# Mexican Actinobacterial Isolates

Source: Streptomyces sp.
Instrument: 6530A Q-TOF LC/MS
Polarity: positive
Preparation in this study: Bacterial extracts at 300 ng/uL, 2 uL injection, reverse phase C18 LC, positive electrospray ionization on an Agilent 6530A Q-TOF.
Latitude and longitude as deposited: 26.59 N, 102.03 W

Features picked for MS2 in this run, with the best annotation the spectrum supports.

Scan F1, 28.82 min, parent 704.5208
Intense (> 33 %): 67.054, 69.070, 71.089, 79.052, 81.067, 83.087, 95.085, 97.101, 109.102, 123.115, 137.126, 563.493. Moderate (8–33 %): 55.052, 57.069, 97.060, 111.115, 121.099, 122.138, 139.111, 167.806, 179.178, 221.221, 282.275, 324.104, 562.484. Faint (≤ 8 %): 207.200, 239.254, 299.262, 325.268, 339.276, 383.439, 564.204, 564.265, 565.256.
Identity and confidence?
The ion is C38H75NO8P+. (p = 1.00).
Fragment ions: 57.069: C4H9+ | 67.054: C5H7+ | 69.070: C5H9+ | 83.087: C6H11+ | 95.085: C7H11+ | 97.101: C7H13+ | 109.102: C8H13+ | 111.115: C8H15+ | 123.115: C9H15+ | 139.111: C9H15O+ | 179.178: C13H23+ | 562.484: C35H64NO4+

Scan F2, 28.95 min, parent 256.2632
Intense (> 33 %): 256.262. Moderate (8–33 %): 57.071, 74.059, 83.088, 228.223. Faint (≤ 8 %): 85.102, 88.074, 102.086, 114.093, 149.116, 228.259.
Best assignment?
Ion C16H34NO+, likely [M+H]+ of C16H33NO; structure open. (p = 0.95).
Fragment ions: 57.071: C4H9+ | 74.059: C3H8NO+ | 85.102: C6H13+ | 88.074: C4H10NO+ | 256.262: C16H34NO+ (precursor)

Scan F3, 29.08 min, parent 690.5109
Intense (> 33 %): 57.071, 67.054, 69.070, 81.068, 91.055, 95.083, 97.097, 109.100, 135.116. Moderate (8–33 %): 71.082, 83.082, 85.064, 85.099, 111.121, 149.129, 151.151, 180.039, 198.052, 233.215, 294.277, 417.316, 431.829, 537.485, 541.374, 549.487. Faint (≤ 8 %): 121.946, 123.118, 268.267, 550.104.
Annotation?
Lipid: PE 32:1 (C37H72NO8P, [M+H]+).
Fragment ions: 57.071: C4H9+ | 67.054: C5H7+ | 69.070: C5H9+ | 81.068: C6H9+ | 85.064: C5H9O+ | 85.099: C6H13+ | 91.055: C7H7+ | 109.100: C8H13+ | 135.116: C10H15+ | 198.052: C5H13NO5P+ | 294.277: C19H36NO+ | 549.487: C35H65O4+

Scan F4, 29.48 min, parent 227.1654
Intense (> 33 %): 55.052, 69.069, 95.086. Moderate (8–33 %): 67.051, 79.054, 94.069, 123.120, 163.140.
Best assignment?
The ion is C13H23O3+. (p = 0.90).
Candidates for C13H22O3 [M+H]+, with the chance of each: 0.22 Fresh decan-2-one, CC1CCC(C(C)C)C2(C1)OC(=O)C(C)O2 | 0.04 2-(7-hydroxy-6-methyloctyl)-2H-furan-5-one, CC(O)C(C)CCCCCC1C=CC(=O)O1 | 0.74 none of these
Fragment ions: 55.052: C4H7+ | 69.069: C5H9+ | 79.054: C6H7+ | 95.086: C7H11+

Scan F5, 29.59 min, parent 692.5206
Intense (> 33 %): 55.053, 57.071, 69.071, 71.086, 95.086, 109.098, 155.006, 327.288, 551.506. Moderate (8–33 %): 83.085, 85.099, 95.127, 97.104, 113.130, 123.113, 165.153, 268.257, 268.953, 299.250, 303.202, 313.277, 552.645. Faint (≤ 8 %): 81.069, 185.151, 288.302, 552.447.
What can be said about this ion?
phosphatidylethanolamine; PE 32:0; C37H74NO8P; [M+H]+.
Fragment ions: 55.053: C4H7+ | 57.071: C4H9+ | 69.071: C5H9+ | 71.086: C5H11+ | 81.069: C6H9+ | 83.085: C6H11+ | 95.086: C7H11+ | 113.130: C8H17+ | 327.288: C20H39O3+ | 551.506: C35H67O4+

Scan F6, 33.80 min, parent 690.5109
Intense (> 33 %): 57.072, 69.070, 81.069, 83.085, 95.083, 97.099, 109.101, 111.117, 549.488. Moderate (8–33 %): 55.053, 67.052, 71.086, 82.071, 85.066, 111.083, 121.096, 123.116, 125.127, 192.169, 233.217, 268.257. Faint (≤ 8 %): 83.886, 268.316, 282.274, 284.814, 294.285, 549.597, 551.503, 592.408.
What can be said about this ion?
Lipid: PE 32:1 (C37H72NO8P, [M+H]+).
Fragment ions: 55.053: C4H7+ | 67.052: C5H7+ | 69.070: C5H9+ | 71.086: C5H11+ | 81.069: C6H9+ | 83.085: C6H11+ | 85.066: C5H9O+ | 109.101: C8H13+ | 111.117: C8H15+ | 123.116: C9H15+ | 549.488: C35H65O4+ | 551.503: C35H67O4+ | 592.408: C34H59NO5P+ (C3H14O3 lost)

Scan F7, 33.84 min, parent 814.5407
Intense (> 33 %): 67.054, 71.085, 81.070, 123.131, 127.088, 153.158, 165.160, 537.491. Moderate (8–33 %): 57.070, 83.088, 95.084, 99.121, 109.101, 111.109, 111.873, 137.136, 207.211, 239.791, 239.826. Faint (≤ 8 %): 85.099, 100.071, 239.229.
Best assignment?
Fragments are those of a phosphatidylinositol. Mass fits PI 31:0, C40H77O13P, as [M+NH4]+.
Fragment ions: 57.070: C4H9+ | 67.054: C5H7+ | 71.085: C5H11+ | 81.070: C6H9+ | 95.084: C7H11+ | 109.101: C8H13+ | 207.211: C15H27+ | 537.491: C34H65O4+

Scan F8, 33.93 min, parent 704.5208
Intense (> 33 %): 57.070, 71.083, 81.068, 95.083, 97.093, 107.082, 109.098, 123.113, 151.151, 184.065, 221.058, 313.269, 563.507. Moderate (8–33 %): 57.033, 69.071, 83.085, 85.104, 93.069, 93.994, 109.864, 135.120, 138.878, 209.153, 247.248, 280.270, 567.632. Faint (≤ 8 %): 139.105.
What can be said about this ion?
PE 33:1, C38H74NO8P, [M+H]+; phosphatidylethanolamine by its class-specific fragments.
Fragment ions: 57.033: C3H5O+ | 57.070: C4H9+ | 69.071: C5H9+ | 81.068: C6H9+ | 83.085: C6H11+ | 93.069: C7H9+ | 93.994: C4NO2+ | 209.153: C13H21O2+ | 563.507: C36H67O4+
